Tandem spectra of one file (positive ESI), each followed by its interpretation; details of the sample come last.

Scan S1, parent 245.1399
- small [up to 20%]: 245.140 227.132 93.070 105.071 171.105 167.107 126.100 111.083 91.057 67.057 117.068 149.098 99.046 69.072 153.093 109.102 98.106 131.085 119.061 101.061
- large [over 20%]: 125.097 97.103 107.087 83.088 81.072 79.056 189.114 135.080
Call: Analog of Azelaic acid (O=C(O)CCCCCCCC(=O)O); mass difference +56.0262, +C3H4O. That gives C12H20O5 ([M+H]+). Treat the relationship as a lead only. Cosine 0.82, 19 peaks. tR 3.4 min.
Fragment ions: 79.056 C6H7+; 81.072 C6H9+; 83.088 C6H11+; 93.070 C7H9+; 97.103 C7H13+; 107.087 C8H11+; 109.102 C8H13+; 125.097 C8H13O+; 135.080 C9H11O+; 149.098 C10H13O+; 153.093 C9H13O2+; 167.107 C10H15O2+; 189.114 C9H17O4+; 245.140 C12H21O5+ precursor

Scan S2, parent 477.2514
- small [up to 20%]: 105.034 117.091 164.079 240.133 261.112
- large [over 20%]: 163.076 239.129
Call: Ion formula C26H37O8+; adduct and structure open. tR 4.7 min.
Ranked candidates for C13H18O4 [2M+H]+: 0.30 1-(2-hydroxypropoxy)propan-2-yl benzoate, CC(O)COCC(C)OC(=O)c1ccccc1; 0.12 3-(3-hydroxypropoxy)propyl benzoate, O=C(OCCCOCCCO)c1ccccc1; 0.08 1-(1-hydroxypropan-2-yloxy)propan-2-yl benzoate, CC(CO)OCC(C)OC(=O)c1ccccc1; 0.07 2-(2-hydroxypropoxy)propyl benzoate, CC(O)COC(C)COC(=O)c1ccccc1; 0.43 none of these
Fragment ions: 105.034 C7H5O+; 117.091 C6H13O2+; 163.076 C10H11O2+; 239.129 C13H19O4+

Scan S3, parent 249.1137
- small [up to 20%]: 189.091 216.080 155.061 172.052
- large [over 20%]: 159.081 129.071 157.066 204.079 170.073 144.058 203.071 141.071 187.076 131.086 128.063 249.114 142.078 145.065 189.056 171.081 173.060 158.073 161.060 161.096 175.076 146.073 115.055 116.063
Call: Ion formula C14H17O4+; adduct and structure open. tR 3.1 min.
Fragment ions: 115.055 C9H7+; 129.071 C10H9+; 131.086 C10H11+; 141.071 C11H9+; 145.065 C10H9O+; 157.066 C11H9O+; 159.081 C11H11O+; 161.060 C10H9O2+; 161.096 C11H13O+; 171.081 C12H11O+; 173.060 C11H9O2+; 175.076 C11H11O2+; 187.076 C12H11O2+; 189.056 C11H9O3+; 189.091 C12H13O2+; 203.071 C12H11O3+; 249.114 C14H17O4+ precursor

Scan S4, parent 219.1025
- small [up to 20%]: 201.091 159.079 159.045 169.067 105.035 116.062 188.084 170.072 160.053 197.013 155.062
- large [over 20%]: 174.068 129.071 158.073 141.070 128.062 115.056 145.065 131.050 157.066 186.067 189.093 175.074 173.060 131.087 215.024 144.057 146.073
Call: Ion formula C13H15O3+; adduct and structure open. tR 3.2 min.
Fragment ions: 105.035 C7H5O+; 115.056 C9H7+; 129.071 C10H9+; 131.050 C9H7O+; 131.087 C10H11+; 141.070 C11H9+; 145.065 C10H9O+; 157.066 C11H9O+; 159.045 C10H7O2+; 169.067 C12H9O+; 173.060 C11H9O2+; 189.093 C12H13O2+; 201.091 C13H13O2+

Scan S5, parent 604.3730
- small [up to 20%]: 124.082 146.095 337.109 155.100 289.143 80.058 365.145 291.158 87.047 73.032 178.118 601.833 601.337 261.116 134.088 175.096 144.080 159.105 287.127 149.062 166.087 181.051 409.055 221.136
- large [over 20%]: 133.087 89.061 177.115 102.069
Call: No annotation. tR 4.1 min.

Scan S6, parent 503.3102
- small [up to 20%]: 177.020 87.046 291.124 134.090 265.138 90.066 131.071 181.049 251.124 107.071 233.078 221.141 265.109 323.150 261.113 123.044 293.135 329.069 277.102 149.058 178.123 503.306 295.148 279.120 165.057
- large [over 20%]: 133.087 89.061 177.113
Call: Ion formula C22H47O12+; adduct and structure open. tR 3.2 min.
Fragment ions: 87.046 C4H7O2+; 89.061 C4H9O2+; 107.071 C4H11O3+; 123.044 C7H7O2+; 131.071 C6H11O3+; 133.087 C6H13O3+; 177.020 C9H5O4+; 177.113 C8H17O4+; 181.049 C9H9O4+; 221.141 C10H21O5+; 261.113 C15H17O4+; 265.109 C14H17O5+; 503.306 C22H47O12+ precursor

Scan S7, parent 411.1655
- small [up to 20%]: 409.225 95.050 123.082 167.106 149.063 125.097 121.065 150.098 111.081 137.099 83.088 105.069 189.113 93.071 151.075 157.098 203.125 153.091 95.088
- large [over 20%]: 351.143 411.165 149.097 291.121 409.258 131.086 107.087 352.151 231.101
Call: Likely formula C18H28O9 ([M+Na]+, ion C18H28NaO9+). tR 4.4 min.
Fragment ions: 93.071 C7H9+; 95.050 C6H7O+; 107.087 C8H11+; 111.081 C7H11O+; 121.065 C8H9O+; 123.082 C8H11O+; 125.097 C8H13O+; 131.086 C10H11+; 149.097 C10H13O+; 189.113 C9H17O4+; 231.101 C12H16NaO3+; 351.143 C16H24NaO7+; 411.165 C18H28NaO9+ precursor

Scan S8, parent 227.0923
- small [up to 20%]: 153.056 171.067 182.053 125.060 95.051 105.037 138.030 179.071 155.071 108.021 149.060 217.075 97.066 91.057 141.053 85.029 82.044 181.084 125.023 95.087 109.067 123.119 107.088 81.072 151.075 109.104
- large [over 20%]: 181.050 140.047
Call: Likely formula C11H14O5 ([M+H]+, ion C11H15O5+). tR 2.7 min.
Ranked candidates for C11H14O5 [M+H]+: 0.49 COc1cc(C(=O)CCO)cc(OC)c1O; 0.04 3-hydroxy-1-(3-hydroxy-4,5-dimethoxyphenyl)propan-1-one, COc1cc(C(=O)CCO)cc(O)c1OC; 0.47 none of these
Fragment ions: 95.051 C6H7O+; 125.060 C7H9O2+; 149.060 C9H9O2+; 153.056 C8H9O3+; 155.071 C8H11O3+; 171.067 C8H11O4+; 179.071 C10H11O3+; 181.050 C9H9O4+

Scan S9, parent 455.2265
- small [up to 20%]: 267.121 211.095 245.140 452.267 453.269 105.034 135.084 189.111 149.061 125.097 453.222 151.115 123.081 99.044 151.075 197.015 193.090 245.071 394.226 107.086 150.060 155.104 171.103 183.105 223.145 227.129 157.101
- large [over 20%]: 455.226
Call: Ion formula probably C21H36NaO9+. tR 4.8 min.
Fragment ions: 99.044 C5H7O2+; 105.034 C7H5O+; 107.086 C8H11+; 123.081 C8H11O+; 125.097 C8H13O+; 149.061 C9H9O2+; 155.104 C7H16NaO2+; 171.103 C9H15O3+

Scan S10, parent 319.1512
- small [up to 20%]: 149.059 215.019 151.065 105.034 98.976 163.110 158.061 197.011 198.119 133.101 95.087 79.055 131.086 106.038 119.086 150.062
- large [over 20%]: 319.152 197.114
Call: Likely formula C16H24O5 ([M+Na]+, ion C16H24NaO5+). tR 5.1 min.
Ranked candidates for C16H24O5 [M+Na]+: 0.13 2-[2-(2-propoxyethoxy)ethoxy]ethyl benzoate, CCCOCCOCCOCCOC(=O)c1ccccc1 (in silico); 0.08 2-[2-(2-hydroxypropoxy)propoxy]propyl benzoate, CC(O)COC(C)COC(C)COC(=O)c1ccccc1; 0.06 CC(CO)OCC(C)OCC(C)OC(=O)c1ccccc1; 0.05 2-[2-(2-propan-2-yloxyethoxy)ethoxy]ethyl benzoate, CC(C)OCCOCCOCCOC(=O)c1ccccc1; 0.68 none of these
Fragment ions: 79.055 C6H7+; 95.087 C7H11+; 105.034 C7H5O+; 119.086 C9H11+; 131.086 C10H11+; 163.110 C9H16NaO+; 197.114 C9H18NaO3+; 319.152 C16H24NaO5+ precursor

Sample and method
Source: Homo sapiens
Instrument: maXis
Preparation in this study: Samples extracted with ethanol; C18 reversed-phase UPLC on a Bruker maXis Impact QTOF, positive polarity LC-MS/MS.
Sample: material: oral cavity swab; method: C18 RP-UPLC maXis Impact positive mode; clinical group: healthy late preterm infant
